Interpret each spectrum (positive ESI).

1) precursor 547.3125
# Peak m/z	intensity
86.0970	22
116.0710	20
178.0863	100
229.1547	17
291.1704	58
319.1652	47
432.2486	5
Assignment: Assigned ions: 319.1652 C17H23N2O4+, 291.1704 C16H23N2O3+, 178.0863 C10H12NO2+, 86.0970 C5H12N+. Ion C28H43N4O7+, likely [M+H]+ of C28H42N4O7; structure open. Retention 4.0 min.

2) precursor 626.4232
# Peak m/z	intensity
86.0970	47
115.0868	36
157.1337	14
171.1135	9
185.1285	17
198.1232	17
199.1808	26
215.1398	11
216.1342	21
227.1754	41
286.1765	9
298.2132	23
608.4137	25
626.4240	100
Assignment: Ion C30H56N7O7+, likely [M+H]+ of C30H55N7O7; structure open. Class: Carboxylic acids and derivatives. Retention 4.0 min.

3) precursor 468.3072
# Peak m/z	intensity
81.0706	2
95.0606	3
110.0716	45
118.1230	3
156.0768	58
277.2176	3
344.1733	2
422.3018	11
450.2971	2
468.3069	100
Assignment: Peaks explained: 156.0768 C6H10N3O2+, 110.0716 C5H8N3+. Ion C24H42N3O6+, likely [M+H]+ of C24H41N3O6; structure open. Class: Carboxylic acids and derivatives. Retention 4.1 min.

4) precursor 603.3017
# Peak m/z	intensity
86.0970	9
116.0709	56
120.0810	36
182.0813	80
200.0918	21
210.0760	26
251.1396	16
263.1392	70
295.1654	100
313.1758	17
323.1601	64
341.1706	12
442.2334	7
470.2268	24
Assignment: Fragment formulas: 295.1654 C15H23N2O4+, 182.0813 C9H12NO3+. Ion C30H43N4O9+, likely [M+H]+ of C30H42N4O9; structure open. Class: Carboxylic acids and derivatives. Retention 4.1 min.

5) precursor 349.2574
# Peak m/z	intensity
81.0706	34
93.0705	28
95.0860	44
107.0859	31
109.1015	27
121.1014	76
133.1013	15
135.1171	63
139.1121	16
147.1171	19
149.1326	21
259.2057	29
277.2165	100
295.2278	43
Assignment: Main product ions: 277.2165 C18H29O2+, 121.1014 C9H13+. Ion C18H37O6+, likely [M+H]+ of C18H36O6; structure open. Class: Fatty Acyls. Retention 4.1 min.
Chance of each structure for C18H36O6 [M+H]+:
9,10,12,13-Tetrahydroxyoctadecanoic acid, CCCCCC(O)C(O)CC(O)C(O)CCCCCCCC(=O)O, p=19%
O=C(O)CCCCCCCC(O)CCC(O)C(O)CCCCCO (in silico), p=5%
other, p=76%

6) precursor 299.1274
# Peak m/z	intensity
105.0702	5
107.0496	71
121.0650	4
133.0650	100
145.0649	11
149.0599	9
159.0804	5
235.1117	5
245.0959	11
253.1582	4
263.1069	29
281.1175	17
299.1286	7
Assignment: Assigned ions: 281.1175 C18H17O3+, 263.1069 C18H15O2+, 245.0959 C18H13O+, 145.0649 C10H9O+, 133.0650 C9H9O+, 107.0496 C7H7O+. C18H18O4, seen as [M+H]+. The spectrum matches Enterolactone, O=C1OCC(Cc2cccc(O)c2)C1Cc1cccc(O)c1 (MSI level 2). Class: Lignans, neolignans and related compounds > Furanoid lignans. Retention 4.1 min.

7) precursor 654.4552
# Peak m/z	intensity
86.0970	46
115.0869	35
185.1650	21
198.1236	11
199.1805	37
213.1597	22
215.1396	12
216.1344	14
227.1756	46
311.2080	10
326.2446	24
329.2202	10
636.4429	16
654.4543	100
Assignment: Fragment formulas: 326.2446 C17H32N3O3+, 227.1756 C12H23N2O2+, 213.1597 C11H21N2O2+, 199.1805 C11H23N2O+, 115.0869 C5H11N2O+, 86.0970 C5H12N+. Ion C32H60N7O7+, likely [M+H]+ of C32H59N7O7; structure open. Class: Carboxylic acids and derivatives. Retention 4.4 min.

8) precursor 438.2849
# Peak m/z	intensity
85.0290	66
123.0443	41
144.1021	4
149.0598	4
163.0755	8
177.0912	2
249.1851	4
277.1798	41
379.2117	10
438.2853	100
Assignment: CAR 17:4;O2, C24H39NO6, [M+H]+; acylcarnitine by its class-specific fragments. Retention 4.4 min.

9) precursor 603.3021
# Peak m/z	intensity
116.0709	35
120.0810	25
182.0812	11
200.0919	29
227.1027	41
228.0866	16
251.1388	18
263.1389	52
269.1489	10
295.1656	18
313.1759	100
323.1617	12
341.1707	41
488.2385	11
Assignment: Assigned ions: 341.1707 C16H25N2O6+, 313.1759 C15H25N2O5+, 263.1389 C14H19N2O3+, 227.1027 C10H15N2O4+, 200.0919 C9H14NO4+, 116.0709 C5H10NO2+. Ion C30H43N4O9+, likely [M+H]+ of C30H42N4O9; structure open. Retention 4.5 min.

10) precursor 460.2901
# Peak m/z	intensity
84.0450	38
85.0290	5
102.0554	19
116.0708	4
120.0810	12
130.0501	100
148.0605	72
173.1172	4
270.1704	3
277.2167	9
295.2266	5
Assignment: Ion C23H42NO8+, likely [M+H]+ of C23H41NO8; structure open. Class: Carboxylic acids and derivatives. Retention 4.5 min.

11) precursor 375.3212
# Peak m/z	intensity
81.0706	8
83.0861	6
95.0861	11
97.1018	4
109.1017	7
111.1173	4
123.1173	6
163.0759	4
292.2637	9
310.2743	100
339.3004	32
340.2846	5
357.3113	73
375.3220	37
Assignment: Fragment formulas: 357.3113 C20H41N2O3+, 339.3004 C20H39N2O2+, 310.2743 C19H36NO2+, 292.2637 C19H34NO+, 95.0861 C7H11+, 81.0706 C6H9+. Ion C20H43N2O4+, likely [M+H]+ of C20H42N2O4; structure open. Retention 4.5 min.

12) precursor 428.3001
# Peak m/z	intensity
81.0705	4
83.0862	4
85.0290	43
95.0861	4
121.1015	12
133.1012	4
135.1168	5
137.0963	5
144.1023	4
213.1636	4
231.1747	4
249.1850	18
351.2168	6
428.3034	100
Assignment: Peaks explained: 249.1850 C16H25O2+, 121.1015 C9H13+, 85.0290 C4H5O2+. Fragments are those of a acylcarnitine. Mass fits CAR 16:2;O2, C23H41NO6, as [M+H]+. Retention 4.7 min.

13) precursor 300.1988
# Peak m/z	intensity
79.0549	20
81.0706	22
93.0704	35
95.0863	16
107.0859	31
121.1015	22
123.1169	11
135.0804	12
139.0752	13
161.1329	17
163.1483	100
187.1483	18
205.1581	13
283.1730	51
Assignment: Fragments: 283.1730 C16H27O2S+, 163.1483 C12H19+, 107.0859 C8H11+, 93.0704 C7H9+. Composition C16H30NO2S+; not identified further. Retention 4.7 min.

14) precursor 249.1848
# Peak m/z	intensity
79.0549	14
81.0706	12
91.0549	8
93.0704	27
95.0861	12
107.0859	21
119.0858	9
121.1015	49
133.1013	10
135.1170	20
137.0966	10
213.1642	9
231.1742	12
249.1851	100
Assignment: Fragments: 135.1170 C10H15+, 121.1015 C9H13+, 107.0859 C8H11+, 93.0704 C7H9+. Composition C16H25O2+; not identified further. Retention 4.8 min.

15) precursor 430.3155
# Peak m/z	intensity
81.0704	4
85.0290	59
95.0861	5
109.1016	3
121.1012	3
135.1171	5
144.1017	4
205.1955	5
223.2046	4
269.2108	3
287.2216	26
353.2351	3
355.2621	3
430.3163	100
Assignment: Assigned ions: 287.2216 C16H31O4+, 205.1955 C15H25+, 95.0861 C7H11+, 85.0290 C4H5O2+. Level 3: CAR 16:1;O2 | C23H43NO6 | [M+H]+. Retention 4.8 min.

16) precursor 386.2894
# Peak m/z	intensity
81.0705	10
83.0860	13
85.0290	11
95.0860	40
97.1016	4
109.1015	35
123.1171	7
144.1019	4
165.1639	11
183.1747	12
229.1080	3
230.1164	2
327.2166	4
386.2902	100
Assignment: Fragment formulas: 109.1015 C8H13+, 95.0860 C7H11+. Composition C21H40NO5+; not identified further. Retention 4.9 min.

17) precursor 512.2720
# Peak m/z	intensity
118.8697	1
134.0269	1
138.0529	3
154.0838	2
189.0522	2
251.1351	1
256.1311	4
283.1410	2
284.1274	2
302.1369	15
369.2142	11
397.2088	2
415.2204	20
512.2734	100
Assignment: Fragment formulas: 415.2204 C21H32N2NaO5+, 302.1369 C15H21NNaO4+, 256.1311 C14H19NNaO2+. Ion C26H39N3NaO6+, likely [M+Na]+ of C26H39N3O6; structure open. Class: Carboxylic acids and derivatives. Retention 4.9 min.

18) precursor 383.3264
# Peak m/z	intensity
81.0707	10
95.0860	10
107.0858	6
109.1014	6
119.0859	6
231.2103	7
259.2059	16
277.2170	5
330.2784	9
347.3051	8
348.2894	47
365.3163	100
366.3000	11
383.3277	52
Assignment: Ion C22H43N2O3+, likely [M+H]+ of C22H42N2O3; structure open. Retention 4.9 min.

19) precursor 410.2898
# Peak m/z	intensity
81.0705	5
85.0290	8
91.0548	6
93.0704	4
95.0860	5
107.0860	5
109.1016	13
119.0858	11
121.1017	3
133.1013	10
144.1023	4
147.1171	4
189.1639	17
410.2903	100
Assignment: Fragments: 189.1639 C14H21+, 133.1013 C10H13+, 119.0858 C9H11+, 109.1016 C8H13+, 91.0548 C7H7+, 85.0290 C4H5O2+. acylcarnitine; CAR 16:3;O; C23H39NO5; [M+H]+. Only the carbons, unsaturation and extra oxygens of the chain are known. Retention 4.9 min.

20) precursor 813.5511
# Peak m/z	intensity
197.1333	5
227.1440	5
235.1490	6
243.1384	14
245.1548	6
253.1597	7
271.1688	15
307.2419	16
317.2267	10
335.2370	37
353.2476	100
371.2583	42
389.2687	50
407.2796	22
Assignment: Fragment formulas: 389.2687 C24H37O4+, 371.2583 C24H35O3+, 353.2476 C24H33O2+. Composition C48H77O10+; not identified further. Class: Steroids and steroid derivatives. Retention 4.9 min.

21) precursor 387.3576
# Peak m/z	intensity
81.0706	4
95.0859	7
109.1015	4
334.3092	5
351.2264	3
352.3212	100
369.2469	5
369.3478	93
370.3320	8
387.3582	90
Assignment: Assigned ions: 370.3320 C22H44NO3+, 369.3478 C22H45N2O2+, 352.3212 C22H42NO2+, 95.0859 C7H11+, 81.0706 C6H9+. Ion C22H47N2O3+, likely [M+H]+ of C22H46N2O3; structure open. Retention 5.0 min.
Chance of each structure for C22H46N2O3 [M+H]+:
CCCCCCCCC(O)C(O)CCCCCCCC(=O)NCCCCN (in silico), p=10%
other, p=90%

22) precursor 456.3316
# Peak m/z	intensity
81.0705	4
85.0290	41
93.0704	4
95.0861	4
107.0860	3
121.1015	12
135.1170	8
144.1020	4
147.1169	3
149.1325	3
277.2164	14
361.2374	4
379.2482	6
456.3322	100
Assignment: Main product ions: 379.2482 C22H35O5+, 361.2374 C22H33O4+, 277.2164 C18H29O2+, 135.1170 C10H15+, 121.1015 C9H13+, 85.0290 C4H5O2+. Fragments are those of a acylcarnitine. Mass fits CAR 18:2;O2, C25H45NO6, as [M+H]+. Retention 5.0 min.

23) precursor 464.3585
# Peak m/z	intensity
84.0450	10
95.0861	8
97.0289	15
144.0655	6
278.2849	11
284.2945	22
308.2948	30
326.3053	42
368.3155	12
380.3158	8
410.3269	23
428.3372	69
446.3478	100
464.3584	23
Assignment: Ion C24H50NO7+, likely [M+H]+ of C24H49NO7; structure open. Retention 5.2 min.

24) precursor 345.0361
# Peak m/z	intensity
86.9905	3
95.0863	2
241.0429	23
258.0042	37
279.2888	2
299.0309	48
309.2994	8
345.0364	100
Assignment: Fragments: 299.0309 C15H11N2OS2+, 258.0042 C13H8NOS2+, 241.0429 C13H9N2OS+. Ion C16H13N2O3S2+, likely [M+H]+ of C16H12N2O3S2; structure open. Retention 5.2 min.
Chance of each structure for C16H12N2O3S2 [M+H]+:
O=C(O)C1CSC(C2=NC3=CC(C=c4cc(O)ccc4=C3)S2)=N1, p=12%
COc1ccc2c(ccc3nc(C4=NC(C(=O)O)CS4)sc32)c1 (in silico), p=10%
O=C(O)C1CSC(c2cc(O)c3c(c2)Sc2ccccc2N3)=N1 (in silico), p=3%
other, p=75%

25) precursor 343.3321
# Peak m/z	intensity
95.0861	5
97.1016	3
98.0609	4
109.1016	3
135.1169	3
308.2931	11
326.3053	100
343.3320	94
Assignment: Peaks explained: 326.3053 C20H40NO2+, 95.0861 C7H11+. Composition C20H43N2O2+; not identified further. Retention 5.3 min.

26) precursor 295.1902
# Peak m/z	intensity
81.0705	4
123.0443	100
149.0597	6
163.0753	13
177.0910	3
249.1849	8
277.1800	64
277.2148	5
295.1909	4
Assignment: Assigned ions: 277.1800 C17H25O3+, 249.1849 C16H25O2+, 163.0753 C10H11O2+, 149.0597 C9H9O2+, 123.0443 C7H7O2+. Ion C17H27O4+, likely [M+H]+ of C17H26O4; structure open. Retention 5.3 min.
Chance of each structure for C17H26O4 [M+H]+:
O=C(O)CCCCCCCCCCc1cc(O)cc(O)c1 (in silico), p=20%
11-(3,4-dihydroxyphenyl)undecanoic acid, O=C(O)CCCCCCCCCCc1ccc(O)c(O)c1, p=4%
other, p=76%

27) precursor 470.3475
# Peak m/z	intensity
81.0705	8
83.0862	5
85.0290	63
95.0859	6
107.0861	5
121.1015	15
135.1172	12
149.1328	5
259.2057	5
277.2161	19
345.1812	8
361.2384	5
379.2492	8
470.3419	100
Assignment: Peaks explained: 277.2161 C18H29O2+, 135.1172 C10H15+, 121.1015 C9H13+, 85.0290 C4H5O2+. [M+H]+ of CAR 19:2;O2, C26H47NO6 (rule-based lipid annotation). Retention 5.3 min.

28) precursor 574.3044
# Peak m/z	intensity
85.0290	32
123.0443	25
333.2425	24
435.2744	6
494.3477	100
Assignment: Ion C28H48NO9S+, likely [M+H]+ of C28H47NO9S; structure open. Retention 5.4 min.
Chance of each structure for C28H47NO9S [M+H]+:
C[N+](C)(C)CC(CC(=O)[O-])OC(=O)CCCCCCCCCCCCCCc1cc(O)cc(OS(=O)(=O)O)c1 (in silico), p=22%
other, p=78%

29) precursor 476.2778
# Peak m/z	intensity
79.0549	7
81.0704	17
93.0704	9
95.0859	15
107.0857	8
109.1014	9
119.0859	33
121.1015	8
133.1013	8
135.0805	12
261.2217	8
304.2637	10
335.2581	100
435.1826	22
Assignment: Peaks explained: 335.2581 C21H35O3+, 304.2637 C20H34NO+, 135.0805 C9H11O+, 119.0859 C9H11+, 95.0859 C7H11+, 81.0704 C6H9+. Fragments are those of a lysophosphatidylethanolamine. Mass fits LPE 18:3, C23H42NO7P, as [M+H]+. Retention 5.7 min.

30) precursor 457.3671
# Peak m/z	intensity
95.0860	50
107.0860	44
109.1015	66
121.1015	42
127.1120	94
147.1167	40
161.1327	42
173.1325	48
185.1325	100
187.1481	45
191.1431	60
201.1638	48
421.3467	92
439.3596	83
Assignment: Peaks explained: 421.3467 C30H45O+, 191.1431 C13H19O+, 185.1325 C14H17+, 127.1120 C8H15O+, 109.1015 C8H13+, 95.0860 C7H11+. Composition C30H49O3+; not identified further. Retention 5.7 min.

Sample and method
Species: Mus musculus
Instrument: Q Exactive
Time: day 0
Method: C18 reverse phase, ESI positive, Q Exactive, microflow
Extract: methanol-water (4:1)
Diet phase: returned to normal diet
Treatment: normal diet (control)
Material: feces
Health: healthy
Dataset: 09182020 Mouse diet study microflow
Repository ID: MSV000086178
